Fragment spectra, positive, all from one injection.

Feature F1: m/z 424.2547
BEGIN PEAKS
57.0709 (int. 211) "C4H9+"
71.0864 (int. 149) "C5H11+"
78.9678 (int. 112) "CH3S2+"
92.0099 (int. 48)
108.9781 (int. 150) "C2H5OS2+"
136.9725 (int. 999) "C3H5O2S2+"
150.9328 (int. 41)
182.9781 (int. 977) "C4H7O4S2+"
229.7461 (int. 53)
295.1042 (int. 99) "C12H23O4S2+ (C8H19N lost)"
END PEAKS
Ion C20H42NO4S2+, likely [M+NH4]+ of C20H38O4S2; structure open. (p = 0.93). Retention time: 47.9 min.
Candidates for C20H38O4S2 [M+NH4]+, with the chance of each: 0.21 CCCCC(CC)COC(=O)CSSCC(=O)OCC(CC)CCCC; 0.07 CC(C)CCCCCOC(=O)CSSCC(=O)OCCCCCC(C)C; 0.04 octyl 2-[(2-octoxy-2-oxoethyl)disulfanyl]acetate, CCCCCCCCOC(=O)CSSCC(=O)OCCCCCCCC; 0.04 CCCCCC(CC)OC(=O)CSSCC(=O)OC(CC)CCCCC; 0.64 something else

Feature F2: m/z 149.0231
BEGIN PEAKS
65.0393 (int. 57) "C5H5+ (C3O3 lost)"
86.0637 (int. 26)
89.0245 (int. 26)
121.0286 (int. 158) "C7H5O2+ (CO lost)"
149.0234 (int. 999) "C8H5O3+ precursor"
END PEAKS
Ion formula C8H5O3+; adduct and structure open. May be an in-source fragment. (p = 0.95). Retention time: 48.0 min.

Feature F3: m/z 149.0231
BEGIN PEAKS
52.0099 (int. 28)
65.0395 (int. 53) "C5H5+ (C3O3 lost)"
121.0284 (int. 186) "C7H5O2+ (CO lost)"
149.0235 (int. 999) "C8H5O3+ precursor"
END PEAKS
Ion formula C8H5O3+; adduct and structure open. May be an in-source fragment. (p = 0.95). Retention time: 48.2 min.

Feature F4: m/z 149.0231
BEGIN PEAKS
56.0383 (int. 29)
65.0397 (int. 55) "C5H5+ (C3O3 lost)"
92.0098 (int. 69)
121.0289 (int. 178) "C7H5O2+ (CO lost)"
149.0235 (int. 999) "C8H5O3+ precursor"
END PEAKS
Ion formula C8H5O3+; adduct and structure open. May be an in-source fragment. (p = 0.95). Retention time: 48.9 min.

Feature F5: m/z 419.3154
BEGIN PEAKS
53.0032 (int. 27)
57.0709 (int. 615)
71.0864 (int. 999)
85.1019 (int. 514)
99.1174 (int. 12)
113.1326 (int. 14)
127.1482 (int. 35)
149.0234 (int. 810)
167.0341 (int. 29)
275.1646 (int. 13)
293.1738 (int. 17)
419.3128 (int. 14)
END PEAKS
Not annotated. Retention time: 51.0 min.

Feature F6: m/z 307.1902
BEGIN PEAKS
55.9104 (int. 47)
57.0709 (int. 169) "C4H9+"
71.0863 (int. 146) "C5H11+"
92.0109 (int. 81)
145.0624 (int. 59)
149.0234 (int. 999) "C8H5O3+ (C10H22O lost)"
244.1472 (int. 63)
248.7179 (int. 60)
250.0523 (int. 73)
END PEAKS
Ion C18H27O4+, likely [M+H]+ of C18H26O4; structure open. (p = 0.96). Retention time: 52.4 min.

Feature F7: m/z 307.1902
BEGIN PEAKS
56.9299 (int. 50)
57.0709 (int. 105) "C4H9+"
71.0863 (int. 100) "C5H11+"
85.1019 (int. 153) "C6H13+"
86.9612 (int. 69)
86.9972 (int. 71)
92.0107 (int. 92)
149.0235 (int. 999) "C8H5O3+ (C10H22O lost)"
159.1562 (int. 66)
END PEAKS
Ion C18H27O4+, likely [M+H]+ of C18H26O4; structure open. Likely class: Benzene and substituted derivatives. (p = 0.98). Retention time: 52.6 min.

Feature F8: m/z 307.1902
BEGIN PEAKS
57.0708 (int. 100) "C4H9+"
67.9422 (int. 62)
71.0864 (int. 132) "C5H11+"
75.9313 (int. 66)
85.1021 (int. 89) "C6H13+"
92.0097 (int. 110)
121.0210 (int. 75)
149.0235 (int. 999) "C8H5O3+ (C10H22O lost)"
167.0345 (int. 95) "C8H7O4+ (C10H20 lost)"
272.1207 (int. 83)
END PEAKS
Ion C18H27O4+, likely [M+H]+ of C18H26O4; structure open. Likely class: Benzene and substituted derivatives. (p = 0.97). Retention time: 52.8 min.

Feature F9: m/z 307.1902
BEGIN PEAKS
57.0709 (int. 65) "C4H9+"
71.0866 (int. 122) "C5H11+"
75.9291 (int. 58)
85.1020 (int. 126) "C6H13+"
92.0102 (int. 73)
108.8971 (int. 66)
149.0233 (int. 999) "C8H5O3+ (C10H22O lost)"
161.0836 (int. 72)
170.8152 (int. 87)
END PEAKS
Ion C18H27O4+, likely [M+H]+ of C18H26O4; structure open. Likely class: Benzene and substituted derivatives. (p = 0.98). Retention time: 53.4 min.

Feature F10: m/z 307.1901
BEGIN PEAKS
57.0708 (int. 103) "C4H9+"
71.0863 (int. 120) "C5H11+"
85.1021 (int. 74) "C6H13+"
92.0117 (int. 40)
149.0235 (int. 999) "C8H5O3+ (C10H22O lost)"
END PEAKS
Ion C18H27O4+, likely [M+H]+ of C18H26O4; structure open. Likely class: Benzene and substituted derivatives. (p = 0.99). Retention time: 53.8 min.

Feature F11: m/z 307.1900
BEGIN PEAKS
57.0708 (int. 117) "C4H9+"
71.0863 (int. 90) "C5H11+"
85.1020 (int. 117) "C6H13+"
92.0141 (int. 33)
149.0235 (int. 999) "C8H5O3+ (C10H22O lost)"
160.0700 (int. 31)
167.0345 (int. 44) "C8H7O4+ (C10H20 lost)"
211.1956 (int. 29)
218.0212 (int. 37)
END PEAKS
Ion C18H27O4+, likely [M+H]+ of C18H26O4; structure open. Likely class: Benzene and substituted derivatives. (p = 0.99). Retention time: 54.0 min.

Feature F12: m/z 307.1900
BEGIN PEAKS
57.0709 (int. 113) "C4H9+"
71.0864 (int. 98) "C5H11+"
85.1018 (int. 107) "C6H13+"
90.9962 (int. 26)
148.8893 (int. 23)
149.0235 (int. 999) "C8H5O3+ (C10H22O lost)"
167.0341 (int. 42) "C8H7O4+ (C10H20 lost)"
281.8987 (int. 24)
END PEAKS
Ion C18H27O4+, likely [M+H]+ of C18H26O4; structure open. Likely class: Benzene and substituted derivatives. (p = 0.99). Retention time: 54.1 min.

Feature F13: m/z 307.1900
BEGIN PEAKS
57.0709 (int. 107) "C4H9+"
63.9741 (int. 17)
71.0864 (int. 118) "C5H11+"
85.1020 (int. 80) "C6H13+"
92.0102 (int. 23)
149.0235 (int. 999) "C8H5O3+ (C10H22O lost)"
167.0341 (int. 44) "C8H7O4+ (C10H20 lost)"
204.0568 (int. 20)
246.7614 (int. 20)
END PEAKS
Ion C18H27O4+, likely [M+H]+ of C18H26O4; structure open. Likely class: Benzene and substituted derivatives. (p = 0.99). Retention time: 54.3 min.

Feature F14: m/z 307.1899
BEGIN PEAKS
57.0709 (int. 110) "C4H9+"
58.9107 (int. 16)
71.0864 (int. 124) "C5H11+"
82.9133 (int. 15)
85.1019 (int. 79) "C6H13+"
92.0134 (int. 18)
149.0235 (int. 999) "C8H5O3+ (C10H22O lost)"
167.0339 (int. 36)
170.8809 (int. 21)
296.0594 (int. 21)
END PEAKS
Ion C18H27O4+, likely [M+H]+ of C18H26O4; structure open. (p = 0.99). Retention time: 54.5 min.

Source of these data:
MS platform: Q Exactive
This injection: run type: blank; method: iterative inclusion list acquisition
Title: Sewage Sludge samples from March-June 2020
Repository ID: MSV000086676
